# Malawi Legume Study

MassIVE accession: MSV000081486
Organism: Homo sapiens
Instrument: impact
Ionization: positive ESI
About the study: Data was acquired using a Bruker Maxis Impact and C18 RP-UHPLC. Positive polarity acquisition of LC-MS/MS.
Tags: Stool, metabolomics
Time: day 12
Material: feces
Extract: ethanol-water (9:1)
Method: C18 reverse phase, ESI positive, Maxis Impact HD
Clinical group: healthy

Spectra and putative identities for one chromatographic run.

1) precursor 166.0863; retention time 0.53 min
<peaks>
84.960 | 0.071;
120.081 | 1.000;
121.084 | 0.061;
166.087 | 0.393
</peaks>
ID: Putatively Phenylalanine (C9H11NO2, [M+H]+): NC(Cc1ccccc1)C(=O)O.
Peak assignments: 120.081: C8H10N+ (loss of CH2O2); 166.087: C9H12NO2+ precursor

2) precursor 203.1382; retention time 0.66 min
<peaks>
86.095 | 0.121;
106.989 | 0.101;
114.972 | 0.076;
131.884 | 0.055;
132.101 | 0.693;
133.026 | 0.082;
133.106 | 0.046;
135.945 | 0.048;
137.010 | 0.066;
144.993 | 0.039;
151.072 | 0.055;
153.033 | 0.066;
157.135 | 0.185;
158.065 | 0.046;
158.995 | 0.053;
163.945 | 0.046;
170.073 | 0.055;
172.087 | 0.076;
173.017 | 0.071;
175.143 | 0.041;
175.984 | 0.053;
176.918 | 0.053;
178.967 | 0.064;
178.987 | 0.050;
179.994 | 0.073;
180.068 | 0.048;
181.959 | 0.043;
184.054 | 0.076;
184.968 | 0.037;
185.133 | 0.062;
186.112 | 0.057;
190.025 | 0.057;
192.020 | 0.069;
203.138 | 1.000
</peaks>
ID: C9H19N2O3+; most likely C9H18N2O3 as [M+H]+. No structure assigned. Class: Carboxylic acids and derivatives.
Peak assignments: 132.101: C6H14NO2+ (loss of C3H5NO); 157.135: C8H17N2O+ (loss of CH2O2); 175.143: C8H19N2O2+ (loss of CO); 186.112: C9H16NO3+ (loss of NH3); 203.138: C9H19N2O3+ precursor
Candidates for C9H18N2O3 [M+H]+, with the chance of each: Ala-Leu, CC(C)CC(NC(=O)C(C)N)C(=O)O, p=0.26; Ala-Ile, CCC(C)C(NC(=O)C(C)N)C(=O)O, p=0.14; none of these, p=0.60

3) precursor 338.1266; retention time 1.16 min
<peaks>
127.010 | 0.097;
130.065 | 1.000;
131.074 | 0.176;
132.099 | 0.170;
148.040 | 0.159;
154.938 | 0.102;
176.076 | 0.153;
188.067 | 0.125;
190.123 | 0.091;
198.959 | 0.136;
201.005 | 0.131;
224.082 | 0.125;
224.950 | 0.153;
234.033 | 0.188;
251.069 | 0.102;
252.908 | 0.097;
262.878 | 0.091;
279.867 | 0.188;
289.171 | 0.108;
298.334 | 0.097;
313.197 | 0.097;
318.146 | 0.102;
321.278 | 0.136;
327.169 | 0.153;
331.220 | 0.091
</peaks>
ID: Not annotated.

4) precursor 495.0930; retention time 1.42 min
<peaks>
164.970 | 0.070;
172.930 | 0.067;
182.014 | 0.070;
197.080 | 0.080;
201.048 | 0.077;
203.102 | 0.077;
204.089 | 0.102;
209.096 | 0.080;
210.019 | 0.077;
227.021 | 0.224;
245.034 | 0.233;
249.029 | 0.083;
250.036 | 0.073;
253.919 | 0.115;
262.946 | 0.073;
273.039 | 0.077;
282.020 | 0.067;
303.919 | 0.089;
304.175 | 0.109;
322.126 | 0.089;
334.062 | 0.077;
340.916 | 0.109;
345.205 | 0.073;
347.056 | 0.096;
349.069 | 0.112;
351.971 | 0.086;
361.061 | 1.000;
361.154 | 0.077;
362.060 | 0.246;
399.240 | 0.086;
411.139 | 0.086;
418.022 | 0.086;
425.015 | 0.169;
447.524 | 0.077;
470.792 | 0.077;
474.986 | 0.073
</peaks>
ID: No confident match or formula.

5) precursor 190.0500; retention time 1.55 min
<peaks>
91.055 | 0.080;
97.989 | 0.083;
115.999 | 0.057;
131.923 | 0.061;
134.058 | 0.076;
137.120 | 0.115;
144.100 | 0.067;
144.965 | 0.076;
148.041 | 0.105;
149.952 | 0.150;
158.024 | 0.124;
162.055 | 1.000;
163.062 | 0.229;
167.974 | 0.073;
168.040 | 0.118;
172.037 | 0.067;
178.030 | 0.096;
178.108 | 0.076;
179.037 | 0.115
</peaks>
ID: C10H8NO3+; most likely C10H7NO3 as [M+H]+. No structure assigned.
Peak assignments: 91.055: C7H7+ (loss of C3HNO3); 148.041: C8H6NO2+ (loss of C2H2O); 162.055: C9H8NO2+ (loss of CO)

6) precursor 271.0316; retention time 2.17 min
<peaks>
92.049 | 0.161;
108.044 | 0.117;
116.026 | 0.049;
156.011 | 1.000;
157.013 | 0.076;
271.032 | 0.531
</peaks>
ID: sulfamethizole, C9H10N4O2S2, [M+H]+, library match (level 2). SMILES Cc1nnc(NS(=O)(=O)c2ccc(N)cc2)s1 Regioisomers cannot be ruled out by MS2.
Peak assignments: 92.049: C6H6N+ from *c1ccc(N)cc1; 108.044: C6H6NO+ (loss of C3H5N3OS2); 156.011: C6H6NO2S+ from *S(=O)(=O)c1ccc(N)cc1; 271.032: C9H11N4O2S2+ precursor

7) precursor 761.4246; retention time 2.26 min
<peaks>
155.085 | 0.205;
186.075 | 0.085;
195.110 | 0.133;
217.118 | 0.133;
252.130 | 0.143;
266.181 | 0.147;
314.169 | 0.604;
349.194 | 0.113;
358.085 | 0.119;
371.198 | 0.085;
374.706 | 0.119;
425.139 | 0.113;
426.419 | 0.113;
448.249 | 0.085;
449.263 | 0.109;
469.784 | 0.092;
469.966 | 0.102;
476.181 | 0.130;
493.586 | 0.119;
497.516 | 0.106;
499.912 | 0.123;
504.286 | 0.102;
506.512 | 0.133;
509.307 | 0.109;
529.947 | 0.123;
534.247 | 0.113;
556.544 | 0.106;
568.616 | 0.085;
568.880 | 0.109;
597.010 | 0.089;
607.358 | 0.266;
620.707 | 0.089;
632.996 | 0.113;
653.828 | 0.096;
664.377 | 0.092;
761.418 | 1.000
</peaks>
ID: Not annotated.

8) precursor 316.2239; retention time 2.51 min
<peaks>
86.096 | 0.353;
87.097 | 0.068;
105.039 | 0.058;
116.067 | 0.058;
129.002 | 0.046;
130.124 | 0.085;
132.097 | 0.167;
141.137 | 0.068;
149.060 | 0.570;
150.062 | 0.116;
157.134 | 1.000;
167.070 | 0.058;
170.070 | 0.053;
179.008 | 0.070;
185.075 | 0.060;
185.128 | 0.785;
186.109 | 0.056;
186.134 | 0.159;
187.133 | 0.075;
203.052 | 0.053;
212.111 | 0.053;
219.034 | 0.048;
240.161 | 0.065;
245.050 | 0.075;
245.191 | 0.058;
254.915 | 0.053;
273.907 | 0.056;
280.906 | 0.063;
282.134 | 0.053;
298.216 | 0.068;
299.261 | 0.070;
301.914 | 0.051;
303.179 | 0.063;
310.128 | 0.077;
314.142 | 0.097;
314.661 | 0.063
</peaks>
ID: C15H30N3O4+; most likely C15H29N3O4 as [M+H]+. No structure assigned.
Peak assignments: 86.096: C5H12N+; 130.124: C7H16NO+ (loss of C8H14N2O3); 149.060: C9H9O2+ (loss of C6H21N3O2); 157.134: C8H17N2O+ (loss of C7H13NO3); 167.070: C9H11O3+ (loss of C6H19N3O); 185.128: C9H17N2O2+ (loss of C6H13NO2); 240.161: C13H22NO3+ (loss of C2H8N2O)
Candidates for C15H29N3O4 [M+H]+, with the chance of each: Ala-Leu-Leu, CC(C)CC(NC(=O)C(CC(C)C)NC(=O)C(C)N)C(=O)O, p=0.07; Ala-Ile-Leu, CCC(C)C(NC(=O)C(C)N)C(=O)NC(CC(C)C)C(=O)O, p=0.04; Ala-Ile-Ile, CCC(C)C(NC(=O)C(NC(=O)C(C)N)C(C)CC)C(=O)O, p=0.04; Ala-Leu-Ile, CCC(C)C(NC(=O)C(CC(C)C)NC(=O)C(C)N)C(=O)O, p=0.04; none of these, p=0.81
